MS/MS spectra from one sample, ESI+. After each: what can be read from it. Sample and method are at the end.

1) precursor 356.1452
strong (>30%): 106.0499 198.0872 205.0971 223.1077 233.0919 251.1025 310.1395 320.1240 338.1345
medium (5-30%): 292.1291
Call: Likely formula C15H21N3O7 ([M+H]+, ion C15H22N3O7+). RT = 1.1 min.
Peak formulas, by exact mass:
  m/z 338.1345 C15H20N3O6+ (H2O lost)
  m/z 320.1240 C15H18N3O5+ (2 H2O lost)
  m/z 310.1395 C14H20N3O5+ (CH2O2 lost)
  m/z 292.1291 C14H18N3O4+ (CH2O2 + H2O lost)
  m/z 251.1025 C12H15N2O4+ (C3H7NO3 lost)
  m/z 233.0919 C12H13N2O3+ (C3H9NO4 lost)
  m/z 223.1077 C11H15N2O3+ (C4H7NO4 lost)
  m/z 205.0971 C11H13N2O2+ (C4H9NO5 lost)
  m/z 198.0872 C8H12N3O3+ (C7H10O4 lost)
  m/z 106.0499 C3H8NO3+

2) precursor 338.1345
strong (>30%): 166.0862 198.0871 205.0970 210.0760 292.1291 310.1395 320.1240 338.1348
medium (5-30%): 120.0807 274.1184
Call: Composition C15H20N3O6+; not identified further. RT = 1.1 min.
Peak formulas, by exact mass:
  m/z 338.1348 C15H20N3O6+ (precursor)
  m/z 320.1240 C15H18N3O5+ (H2O lost)
  m/z 310.1395 C14H20N3O5+ (CO lost)
  m/z 292.1291 C14H18N3O4+ (CH2O2 lost)
  m/z 274.1184 C14H16N3O3+ (CH2O2 + H2O lost)
  m/z 210.0760 C10H12NO4+ (C5H8N2O2 lost)
  m/z 205.0970 C11H13N2O2+ (C4H7NO4 lost)
  m/z 198.0871 C8H12N3O3+ (C7H8O3 lost)
  m/z 166.0862 C9H12NO2+ (C6H8N2O4 lost)
  m/z 120.0807 C8H10N+

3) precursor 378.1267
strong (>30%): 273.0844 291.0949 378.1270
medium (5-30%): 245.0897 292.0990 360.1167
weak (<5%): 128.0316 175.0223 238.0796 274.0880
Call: Likely formula C15H21N3O7 ([M+Na]+, ion C15H21N3NaO7+). RT = 1.2 min.
Peak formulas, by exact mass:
  m/z 378.1270 C15H21N3NaO7+ (precursor)
  m/z 360.1167 C15H19N3NaO6+ (H2O lost)
  m/z 291.0949 C12H16N2NaO5+ (C3H5NO2 lost)
  m/z 273.0844 C12H14N2NaO4+ (C3H7NO3 lost)
  m/z 245.0897 C11H14N2NaO3+ (C4H7NO4 lost)
  m/z 238.0796 C8H13N3NaO4+ (C7H8O3 lost)
  m/z 128.0316 C3H7NNaO3+

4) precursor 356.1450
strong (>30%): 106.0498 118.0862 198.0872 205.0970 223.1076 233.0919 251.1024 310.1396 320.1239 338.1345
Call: Likely formula C15H21N3O7 ([M+H]+, ion C15H22N3O7+). RT = 1.3 min.
Peak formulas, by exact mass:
  m/z 338.1345 C15H20N3O6+ (H2O lost)
  m/z 320.1239 C15H18N3O5+ (2 H2O lost)
  m/z 310.1396 C14H20N3O5+ (CH2O2 lost)
  m/z 251.1024 C12H15N2O4+ (C3H7NO3 lost)
  m/z 233.0919 C12H13N2O3+ (C3H9NO4 lost)
  m/z 223.1076 C11H15N2O3+ (C4H7NO4 lost)
  m/z 205.0970 C11H13N2O2+ (C4H9NO5 lost)
  m/z 198.0872 C8H12N3O3+ (C7H10O4 lost)
  m/z 118.0862 C5H12NO2+
  m/z 106.0498 C3H8NO3+

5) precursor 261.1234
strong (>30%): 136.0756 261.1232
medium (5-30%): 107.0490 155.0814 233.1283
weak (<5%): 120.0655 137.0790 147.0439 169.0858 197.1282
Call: Tentative: cyclo(tyrosyl-prolyl) (C14H16N2O3, [M+H]+), O=C1NC(Cc2ccc(O)cc2)C(=O)N2CCCC12, or a close isomer. Class: Organic acids and derivatives / Carboxylic acids and derivatives. RT = 1.5 min.
Peak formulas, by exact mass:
  m/z 261.1232 C14H17N2O3+ (precursor)
  m/z 233.1283 C13H17N2O2+ (CO lost)
  m/z 155.0814 C7H11N2O2+ (C7H6O lost)
  m/z 147.0439 C9H7O2+ (C5H10N2O lost)
  m/z 136.0756 C8H10NO+ (C6H7NO2 lost)
  m/z 107.0490 C7H7O+ (C7H10N2O2 lost)

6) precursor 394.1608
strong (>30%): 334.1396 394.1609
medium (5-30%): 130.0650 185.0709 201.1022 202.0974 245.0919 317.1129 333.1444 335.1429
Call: Likely formula C18H23N3O7 ([M+H]+, ion C18H24N3O7+). RT = 1.5 min.
Peak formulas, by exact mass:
  m/z 394.1609 C18H24N3O7+ (precursor)
  m/z 334.1396 C16H20N3O5+ (C2H4O2 lost)
  m/z 333.1444 C17H21N2O5+ (CH3NO2 lost)
  m/z 317.1129 C16H17N2O5+ (C2H7NO2 lost)
  m/z 245.0919 C13H13N2O3+ (C5H11NO4 lost)
  m/z 202.0974 C11H12N3O+ (C7H12O6 lost)
  m/z 201.1022 C12H13N2O+ (C6H11NO6 lost)
  m/z 185.0709 C11H9N2O+
  m/z 130.0650 C9H8N+

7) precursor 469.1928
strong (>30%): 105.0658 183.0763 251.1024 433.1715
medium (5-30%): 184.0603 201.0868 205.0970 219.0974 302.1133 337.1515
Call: Likely formula C20H28N4O9 ([M+H]+, ion C20H29N4O9+). Likely class: Polypeptides. RT = 1.5 min.
Peak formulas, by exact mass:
  m/z 433.1715 C20H25N4O7+ (2 H2O lost)
  m/z 337.1515 C15H21N4O5+ (C5H8O4 lost)
  m/z 302.1133 C15H16N3O4+ (C5H13NO5 lost)
  m/z 251.1024 C12H15N2O4+
  m/z 219.0974 C8H15N2O5+
  m/z 205.0970 C11H13N2O2+
  m/z 201.0868 C8H13N2O4+
  m/z 184.0603 C8H10NO4+
  m/z 183.0763 C8H11N2O3+
  m/z 105.0658 C3H9N2O2+

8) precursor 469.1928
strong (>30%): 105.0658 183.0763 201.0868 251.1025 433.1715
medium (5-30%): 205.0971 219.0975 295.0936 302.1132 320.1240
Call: Likely formula C20H28N4O9 ([M+H]+, ion C20H29N4O9+). Likely class: Polypeptides. RT = 1.6 min.
Peak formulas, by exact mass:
  m/z 433.1715 C20H25N4O7+ (2 H2O lost)
  m/z 320.1240 C15H18N3O5+ (C5H11NO4 lost)
  m/z 302.1132 C15H16N3O4+ (C5H13NO5 lost)
  m/z 295.0936 C13H15N2O6+ (C7H14N2O3 lost)
  m/z 251.1025 C12H15N2O4+
  m/z 219.0975 C8H15N2O5+
  m/z 205.0971 C11H13N2O2+
  m/z 201.0868 C8H13N2O4+
  m/z 183.0763 C8H11N2O3+
  m/z 105.0658 C3H9N2O2+

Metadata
Organism: Streptomyces sp.
MS platform: Q Exactive
Time: 14 days
Material: culture extract
Medium: ISP-2 agar
Method: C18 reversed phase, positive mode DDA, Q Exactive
Extract: methanol
Project: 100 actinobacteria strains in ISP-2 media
Keywords: Streptomyces, Natural Products, Actinobacteria
